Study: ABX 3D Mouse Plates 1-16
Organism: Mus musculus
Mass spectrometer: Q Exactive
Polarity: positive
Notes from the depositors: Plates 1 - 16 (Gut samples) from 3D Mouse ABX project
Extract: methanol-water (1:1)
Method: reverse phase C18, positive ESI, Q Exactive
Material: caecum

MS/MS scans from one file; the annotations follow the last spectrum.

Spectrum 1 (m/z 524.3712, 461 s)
weak (up to 5%): m/z 98.9845 [H4O4P+]
medium (5 to 25%): m/z 86.0966 [C5H12N+],125.0004 [C2H6O4P+],155.0106 [C3H8O5P+]
very strong (over 60%): m/z 104.1069 [C5H14NO+],184.0735 [C5H15NO4P+]
Spectrum 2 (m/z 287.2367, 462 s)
medium (5 to 25%): m/z 57.0703 [C4H9+],91.0543 [C7H7+],105.0699 [C8H9+],119.0852 [C9H11+],131.0856 [C10H11+],133.1008 [C10H13+],147.1160 [C11H15+],153.0343,157.1007 [C12H13+],171.1167 [C13H15+],203.1798 [C15H23+ (C5H8O lost)],243.2107 [C18H27+ (C2H4O lost)]
strong (25 to 60%): m/z 269.2267 [C20H29+ (H2O lost)]
very strong (over 60%): m/z 287.2371 [C20H31O+ precursor]
Spectrum 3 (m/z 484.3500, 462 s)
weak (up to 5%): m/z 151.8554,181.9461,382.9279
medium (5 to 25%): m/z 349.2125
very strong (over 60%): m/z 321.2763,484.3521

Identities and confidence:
1 (524.3712): LPC 18:0, C26H54NO7P, [M+H]+; lysophosphatidylcholine by its class-specific fragments.
2 (287.2367): The ion is C20H31O+. Likely class: Fatty Acyls.
3 (484.3500): Not annotated.
